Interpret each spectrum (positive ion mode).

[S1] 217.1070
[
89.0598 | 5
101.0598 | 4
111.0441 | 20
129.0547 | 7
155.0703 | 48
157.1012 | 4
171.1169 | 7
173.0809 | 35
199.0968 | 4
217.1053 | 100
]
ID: Unknown. RT 14.5 min.

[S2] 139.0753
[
69.0335 | 11 = C4H5O+ loss of C4H6O
83.0492 | 10 = C5H7O+ loss of C3H4O
93.0699 | 18 = C7H9+ loss of CH2O2
95.0856 | 10 = C7H11+ loss of CO2
97.0649 | 26 = C6H9O+ loss of C2H2O
111.0805 | 8 = C7H11O+ loss of CO
121.0646 | 12 = C8H9O+ loss of H2O
121.1011 | 12
125.0710 | 11
139.0754 | 100 = C8H11O2+ precursor
]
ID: The ion is C8H11O2+. RT 14.7 min.

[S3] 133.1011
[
91.0544 | 15 = C7H7+ loss of C3H6
105.0700 | 52 = C8H9+ loss of C2H4
131.0856 | 6
133.1013 | 100 = C10H13+ precursor
]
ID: The ion is C10H13+. RT 14.6 min.

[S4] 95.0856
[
53.0388 | 2 = C4H5+ loss of C3H6
55.0545 | 13 = C4H7+ loss of C3H4
65.0387 | 3 = C5H5+ loss of C2H6
67.0544 | 59 = C5H7+ loss of C2H4
93.0700 | 10
95.0856 | 100 = C7H11+ precursor
]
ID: The ion is C7H11+. RT 14.6 min.

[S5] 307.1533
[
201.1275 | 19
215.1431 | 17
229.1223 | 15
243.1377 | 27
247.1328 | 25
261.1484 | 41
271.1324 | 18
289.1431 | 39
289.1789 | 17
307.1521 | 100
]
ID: Unassigned. RT 14.8 min.

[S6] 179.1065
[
107.0856 | 9 = C8H11+ loss of C3H4O2
119.0855 | 17 = C9H11+ loss of C2H4O2
123.0805 | 11 = C8H11O+ loss of C3H4O
133.1012 | 30 = C10H13+ loss of CH2O2
137.0962 | 16 = C9H13O+ loss of C2H2O
151.0753 | 9 = C9H11O2+ loss of C2H4
151.1119 | 16 = C10H15O+ loss of CO
161.0599 | 11
161.0962 | 25 = C11H13O+ loss of H2O
179.1068 | 100 = C11H15O2+ precursor
]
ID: Likely formula C11H14O2 ([M+H]+, ion C11H15O2+). RT 14.6 min.
Structure candidates, most likely first: Loliolide, CC1(C)CC(O)CC2(C)OC(=O)C=C12 as [M+H-H2O]+ (0.19) | 4a,7-dimethyl-6,8a-dihydro-5H-chromen-2-one, CC1=CC2OC(=O)C=CC2(C)CC1 as [M+H]+ (0.04) | something else (0.77)

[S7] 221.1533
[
83.0492 | 18 = C5H7O+
85.0285 | 39 = C4H5O2+
123.0805 | 12 = C8H11O+ loss of C6H10O
137.0962 | 21 = C9H13O+ loss of C5H8O
161.0962 | 100 = C11H13O+ loss of C3H8O
163.0755 | 19 = C10H11O2+ loss of C4H10
165.0548 | 44
203.1069 | 73
203.1430 | 19 = C14H19O+ loss of H2O
221.1536 | 35 = C14H21O2+ precursor
]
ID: The ion is C14H21O2+. RT 14.6 min.

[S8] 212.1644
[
100.0757 | 5 = C5H10NO+
152.1435 | 39 = C10H18N+ loss of C2H4O2
194.1541 | 100 = C12H20NO+ loss of H2O
195.0561 | 5
212.1645 | 81 = C12H22NO2+ precursor
]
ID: Likely formula C12H21NO2 ([M+H]+, ion C12H22NO2+). RT 14.5 min.

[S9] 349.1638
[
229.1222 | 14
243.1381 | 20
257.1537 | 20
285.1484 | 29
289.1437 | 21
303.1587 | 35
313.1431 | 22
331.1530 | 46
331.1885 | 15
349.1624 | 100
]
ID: No confident match or formula. RT 14.5 min.

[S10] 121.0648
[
53.0388 | 5 = C4H5+ loss of C4H4O
79.0544 | 4 = C6H7+ loss of C2H2O
91.0543 | 17 = C7H7+ loss of CH2O
93.0700 | 39 = C7H9+ loss of CO
95.0492 | 20 = C6H7O+ loss of C2H2
103.0543 | 18 = C8H7+ loss of H2O
104.9482 | 6
105.0448 | 6
105.0701 | 7
121.0649 | 100 = C8H9O+ precursor
]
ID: The ion is C8H9O+. RT 14.6 min.

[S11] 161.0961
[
101.0598 | 2
105.0700 | 7 = C8H9+ loss of C3H4O
117.0700 | 2 = C9H9+ loss of C2H4O
119.0857 | 7 = C9H11+ loss of C2H2O
133.0649 | 26 = C9H9O+ loss of C2H4
133.1013 | 11 = C10H13+ loss of CO
143.0857 | 3 = C11H11+ loss of H2O
146.0728 | 6 = C10H10O+•
146.9744 | 2
161.0962 | 100 = C11H13O+ precursor
]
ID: The ion is C11H13O+. RT 14.6 min.

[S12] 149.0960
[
84.9598 | 14
93.0701 | 14 = C7H9+ loss of C3H4O
105.0336 | 13 = C7H5O+ loss of C3H8
105.0699 | 5 = C8H9+ loss of C2H4O
107.0854 | 9 = C8H11+ loss of C2H2O
121.0284 | 13
121.0649 | 25 = C8H9O+ loss of C2H4
121.1012 | 12 = C9H13+ loss of CO
131.0856 | 8 = C10H11+ loss of H2O
149.0961 | 100 = C10H13O+ precursor
]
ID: The ion is C10H13O+. RT 14.7 min.

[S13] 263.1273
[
175.1119 | 22 = C12H15O+ loss of C3H4O3
179.0702 | 73 = C10H11O3+ loss of C5H8O
193.1225 | 16 = C12H17O2+ loss of C3H2O2
203.1069 | 31 = C13H15O2+ loss of C2H4O2
203.1431 | 19
217.1224 | 45 = C14H17O2+ loss of CH2O2
221.1170 | 38 = C13H17O3+ loss of C2H2O
245.1170 | 60 = C15H17O3+ loss of H2O
245.1534 | 31
263.1270 | 100 = C15H19O4+ precursor
]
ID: The ion is C15H19O4+. RT 14.8 min.

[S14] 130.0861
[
56.0496 | 3 = C3H6N+ loss of C3H6O2
57.0701 | 7 = C4H9+ loss of C2H3NO2
58.0653 | 3 = C3H8N+ loss of C3H4O2
70.0652 | 5 = C4H8N+ loss of C2H4O2
74.0964 | 9 = C4H12N+ loss of C2O2
88.0758 | 9 = C4H10NO+ loss of C2H2O
98.0601 | 7 = C5H8NO+ loss of CH4O
102.0915 | 10 = C5H12NO+ loss of CO
112.0757 | 5 = C6H10NO+ loss of H2O
130.0863 | 100 = C6H12NO2+ precursor
]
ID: The ion is C6H12NO2+. RT 14.5 min.

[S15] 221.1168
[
85.0284 | 21 = C4H5O2+
123.0804 | 19 = C8H11O+ loss of C5H6O2
161.0962 | 68 = C11H13O+ loss of C2H4O2
161.1327 | 24
165.0547 | 23 = C9H9O3+ loss of C4H8
175.1118 | 31 = C12H15O+ loss of CH2O2
179.1068 | 18 = C11H15O2+ loss of C2H2O
203.1068 | 50 = C13H15O2+ loss of H2O
203.1432 | 40
221.1173 | 100 = C13H17O3+ precursor
]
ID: The ion is C13H17O3+. RT 14.7 min.

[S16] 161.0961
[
91.0543 | 2 = C7H7+ loss of C4H6O
101.0597 | 2
105.0700 | 7 = C8H9+ loss of C3H4O
119.0856 | 8 = C9H11+ loss of C2H2O
129.0546 | 2
133.0648 | 27 = C9H9O+ loss of C2H4
133.1013 | 9 = C10H13+ loss of CO
143.0856 | 3 = C11H11+ loss of H2O
146.9742 | 3
161.0961 | 100 = C11H13O+ precursor
]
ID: The ion is C11H13O+. RT 14.8 min.

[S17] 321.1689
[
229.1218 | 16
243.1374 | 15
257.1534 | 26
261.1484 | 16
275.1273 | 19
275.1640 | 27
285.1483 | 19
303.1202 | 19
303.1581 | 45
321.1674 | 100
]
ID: Unassigned. RT 14.6 min.

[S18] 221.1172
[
85.0285 | 37 = C4H5O2+
137.0962 | 23 = C9H13O+ loss of C4H4O2
161.0962 | 100 = C11H13O+ loss of C2H4O2
161.1325 | 19
163.0755 | 18 = C10H11O2+ loss of C3H6O
165.0547 | 42 = C9H9O3+ loss of C4H8
175.1119 | 18 = C12H15O+ loss of CH2O2
203.1068 | 74 = C13H15O2+ loss of H2O
203.1431 | 18
221.1172 | 58 = C13H17O3+ precursor
]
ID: The ion is C13H17O3+. RT 14.5 min.

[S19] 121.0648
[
53.0388 | 3 = C4H5+ loss of C4H4O
91.0543 | 17 = C7H7+ loss of CH2O
93.0700 | 38 = C7H9+ loss of CO
95.0492 | 20 = C6H7O+ loss of C2H2
103.0543 | 17 = C8H7+ loss of H2O
104.9481 | 6
105.0447 | 6
105.0700 | 7
106.9638 | 5
121.0648 | 100 = C8H9O+ precursor
]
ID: The ion is C8H9O+. Possibly formed in the source. RT 14.8 min.

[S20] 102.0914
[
56.0496 | 3 = C3H6N+ loss of C2H6O
57.0701 | 3 = C4H9+ loss of CH3NO
58.0653 | 22 = C3H8N+ loss of C2H4O
60.0446 | 2 = C2H6NO+ loss of C3H6
72.0808 | 6 = C4H10N+ loss of CH2O
74.0601 | 12 = C3H8NO+ loss of C2H4
74.0965 | 43 = C4H12N+ loss of CO
84.0808 | 2 = C5H10N+ loss of H2O
85.0285 | 4
102.0915 | 100 = C5H12NO+ precursor
]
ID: The ion is C5H12NO+. RT 14.6 min.

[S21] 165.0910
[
93.0700 | 33 = C7H9+ loss of C3H4O2
104.9634 | 44
119.0190 | 19
119.0857 | 24 = C9H11+ loss of CH2O2
121.0649 | 47 = C8H9O+ loss of C2H4O
122.9740 | 28
137.0962 | 17 = C9H13O+ loss of CO
147.0805 | 58 = C10H11O+ loss of H2O
150.9690 | 20
165.0912 | 100 = C10H13O2+ precursor
]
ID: The ion is C10H13O2+. Possibly formed in the source. RT 14.6 min.

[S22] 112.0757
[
69.0336 | 77 = C4H5O+ loss of C2H5N
69.0699 | 7 = C5H9+ loss of HNCO
84.0808 | 23 = C5H10N+ loss of CO
94.0653 | 3 = C6H8N+ loss of H2O
112.0757 | 100 = C6H10NO+ precursor
]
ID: The ion is C6H10NO+. RT 14.7 min.

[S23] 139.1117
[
69.0337 | 22 = C4H5O+ loss of C5H10
69.0699 | 15 = C5H9+ loss of C4H6O
83.0491 | 20 = C5H7O+ loss of C4H8
93.0700 | 36 = C7H9+ loss of C2H6O
97.0649 | 55 = C6H9O+ loss of C3H6
111.0805 | 21 = C7H11O+ loss of C2H4
121.0649 | 22
121.1012 | 19 = C9H13+ loss of H2O
125.0710 | 20
139.1118 | 100 = C9H15O+ precursor
]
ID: The ion is C9H15O+. RT 14.6 min.

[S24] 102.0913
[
56.0497 | 4 = C3H6N+ loss of C2H6O
57.0701 | 2 = C4H9+ loss of CH3NO
58.0653 | 22 = C3H8N+ loss of C2H4O
60.0445 | 2 = C2H6NO+ loss of C3H6
72.0808 | 6 = C4H10N+ loss of CH2O
74.0600 | 11 = C3H8NO+ loss of C2H4
74.0964 | 42 = C4H12N+ loss of CO
85.0285 | 5
102.0915 | 100 = C5H12NO+ precursor
]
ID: The ion is C5H12NO+. RT 14.8 min.

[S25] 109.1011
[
55.0545 | 4 = C4H7+ loss of C4H6
67.0543 | 72 = C5H7+ loss of C3H6
79.0543 | 9 = C6H7+ loss of C2H6
81.0700 | 36 = C6H9+ loss of C2H4
91.0543 | 5
94.0413 | 11
107.0858 | 3
109.1012 | 100 = C8H13+ precursor
]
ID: The ion is C8H13+. RT 14.8 min.

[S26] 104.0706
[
56.0497 | 100 = C3H6N+ loss of CH4O2
57.0337 | 6 = C3H5O+ loss of CH5NO
58.0653 | 28 = C3H8N+ loss of CH2O2
72.0445 | 23 = C3H6NO+ loss of CH4O
74.0600 | 7 = C3H8NO+ loss of CH2O
76.0759 | 6 = C3H10NO+ loss of CO
86.0601 | 15 = C4H8NO+ loss of H2O
86.0964 | 5
90.0598 | 6
104.0707 | 40 = C4H10NO2+ precursor
]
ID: The ion is C4H10NO2+. RT 14.6 min.

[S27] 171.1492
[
72.0445 | 18 = C3H6NO+ loss of C6H13N
83.0856 | 4 = C6H11+ loss of C3H8N2O
89.0710 | 43 = C3H9N2O+ loss of C6H10
171.1492 | 100 = C9H19N2O+ precursor
]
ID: Likely formula C9H18N2O ([M+H]+, ion C9H19N2O+). RT 14.5 min.
Structure candidates for C9H18N2O [M+H]+, most likely first: 3-Cyclohexyl-1,1-dimethylurea, CN(C)C(=O)NC1CCCCC1 (0.20) | something else (0.80)

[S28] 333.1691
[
122.0813 | 18
177.0911 | 28 = C11H13O2+
227.1431 | 18 = C16H19O+
269.1536 | 38 = C18H21O2+ loss of CH2O2 + H2O
273.1483 | 23 = C17H21O3+ loss of C2H4O2
287.1643 | 42 = C18H23O3+ loss of CH2O2
297.1482 | 18 = C19H21O3+ loss of 2 H2O
315.1222 | 21
315.1588 | 48 = C19H23O4+ loss of H2O
333.1682 | 100 = C19H25O5+ precursor
]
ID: The ion is C19H25O5+. RT 14.6 min.

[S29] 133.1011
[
55.0544 | 2 = C4H7+ loss of C6H6
91.0543 | 14 = C7H7+ loss of C3H6
93.0699 | 3 = C7H9+ loss of C3H4
105.0699 | 49 = C8H9+ loss of C2H4
119.0191 | 3
131.0858 | 3
133.1012 | 100 = C10H13+ precursor
]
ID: The ion is C10H13+. RT 14.8 min.

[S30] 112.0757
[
69.0336 | 75 = C4H5O+ loss of C2H5N
69.0700 | 6 = C5H9+ loss of HNCO
82.0652 | 3 = C5H8N+ loss of CH2O
84.0809 | 26 = C5H10N+ loss of CO
94.0652 | 4 = C6H8N+ loss of H2O
112.0758 | 100 = C6H10NO+ precursor
]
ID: The ion is C6H10NO+. Likely class: Pyrrolidines. RT 14.5 min.

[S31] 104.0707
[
56.0497 | 100 = C3H6N+ loss of CH4O2
57.0336 | 7 = C3H5O+ loss of CH5NO
58.0654 | 22 = C3H8N+ loss of CH2O2
60.0810 | 4 = C3H10N+ loss of CO2
72.0444 | 30 = C3H6NO+ loss of CH4O
74.0600 | 10 = C3H8NO+ loss of CH2O
76.0756 | 7 = C3H10NO+ loss of CO
86.0601 | 14 = C4H8NO+ loss of H2O
86.0965 | 5
104.0706 | 49 = C4H10NO2+ precursor
]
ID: The ion is C4H10NO2+. RT 14.5 min.

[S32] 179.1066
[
73.0284 | 9 = C3H5O2+
105.0700 | 8 = C8H9+ loss of C3H6O2
107.0856 | 7 = C8H11+ loss of C3H4O2
119.0856 | 18 = C9H11+ loss of C2H4O2
133.1012 | 30 = C10H13+ loss of CH2O2
137.0962 | 12 = C9H13O+ loss of C2H2O
151.1119 | 15 = C10H15O+ loss of CO
161.0597 | 12
161.0961 | 22 = C11H13O+ loss of H2O
179.1068 | 100 = C11H15O2+ precursor
]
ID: The ion is C11H15O2+. RT 14.8 min.

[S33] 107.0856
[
65.0387 | 5 = C5H5+ loss of C3H6
67.0543 | 3 = C5H7+ loss of C3H4
79.0543 | 39 = C6H7+ loss of C2H4
91.0543 | 62 = C7H7+ loss of CH4
95.0492 | 6
105.0700 | 34
107.0856 | 100 = C8H11+ precursor
]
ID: The ion is C8H11+. RT 14.6 min.
Structure candidates for C8H12O [M+H-H2O]+, most likely first: 2,5-dimethylcyclohexa-2,4-dien-1-ol, CC1=CC=C(C)C(O)C1 (0.07) | 1,5-dimethylcyclohexa-2,4-dien-1-ol, CC1=CC=CC(C)(O)C1 (0.06) | 1,4-dimethylcyclohexa-2,4-dien-1-ol, CC1=CCC(C)(O)C=C1 (0.05) | something else (0.82)

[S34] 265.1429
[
159.1171 | 17 = C12H15+
177.0912 | 26 = C11H13O2+ loss of C4H8O2
177.1275 | 20 = C12H17O+ loss of C3H4O3
201.1272 | 25 = C14H17O+ loss of CH2O2 + H2O
205.1226 | 34 = C13H17O2+ loss of C2H4O2
219.1379 | 53 = C14H19O2+ loss of CH2O2
229.1221 | 19 = C15H17O2+ loss of 2 H2O
247.0605 | 33
247.1328 | 58 = C15H19O3+ loss of H2O
265.1426 | 100 = C15H21O4+ precursor
]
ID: The ion is C15H21O4+. RT 14.8 min.

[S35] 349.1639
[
243.1379 | 21 = C16H19O2+
257.1533 | 21 = C17H21O2+ loss of C2H4O4
264.0798 | 32
285.1481 | 35 = C18H21O3+ loss of CH2O2 + H2O
289.1429 | 21 = C17H21O4+ loss of C2H4O2
303.1584 | 38 = C18H23O4+ loss of CH2O2
313.1427 | 22 = C19H21O4+ loss of 2 H2O
331.1529 | 45 = C19H23O5+ loss of H2O
331.1888 | 22
349.1628 | 100 = C19H25O6+ precursor
]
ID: Likely formula C19H24O6 ([M+H]+, ion C19H25O6+). RT 14.8 min.

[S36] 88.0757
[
60.0810 | 2 = C3H10N+ loss of CO
70.0652 | 23 = C4H8N+ loss of H2O
88.0758 | 100 = C4H10NO+ precursor
]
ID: Likely formula C4H9NO ([M+H]+, ion C4H10NO+). RT 14.5 min.
Structure candidates for C4H9NO [M+H]+, most likely first: Morpholine, C1COCCN1 (0.11) | 2-(1-Aziridinyl)ethanol, OCCN1CC1 (0.06) | something else (0.83)

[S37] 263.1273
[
175.1118 | 21 = C12H15O+ loss of C3H4O3
179.0704 | 78 = C10H11O3+ loss of C5H8O
189.1275 | 21 = C13H17O+ loss of C2H2O3
199.1119 | 18 = C14H15O+ loss of CH2O2 + H2O
203.1066 | 23 = C13H15O2+ loss of C2H4O2
217.1224 | 40 = C14H17O2+ loss of CH2O2
221.1172 | 25 = C13H17O3+ loss of C2H2O
245.1171 | 56 = C15H17O3+ loss of H2O
245.1537 | 28
263.1269 | 100 = C15H19O4+ precursor
]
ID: The ion is C15H19O4+. RT 14.6 min.

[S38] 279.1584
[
149.0234 | 26 = C8H5O3+
215.1067 | 38 = C14H15O2+ loss of C2H8O2
215.1429 | 23 = C15H19O+ loss of CH2O2 + H2O
219.1380 | 32 = C14H19O2+ loss of C2H4O2
233.1171 | 49 = C14H17O3+ loss of C2H6O
233.1539 | 38 = C15H21O2+ loss of CH2O2
243.1382 | 24 = C16H19O2+ loss of 2 H2O
261.1119 | 40
261.1484 | 59 = C16H21O3+ loss of H2O
279.1582 | 100 = C16H23O4+ precursor
]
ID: The ion is C16H23O4+. RT 14.8 min.

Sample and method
Instrument: Q Exactive HF
Preparation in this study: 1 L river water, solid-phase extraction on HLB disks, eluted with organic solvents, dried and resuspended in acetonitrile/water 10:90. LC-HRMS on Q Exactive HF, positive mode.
Material: river surface water
Setting: river, Luxembourg monitoring
Method: LC-HRMS Q Exactive HF, positive mode
Extract: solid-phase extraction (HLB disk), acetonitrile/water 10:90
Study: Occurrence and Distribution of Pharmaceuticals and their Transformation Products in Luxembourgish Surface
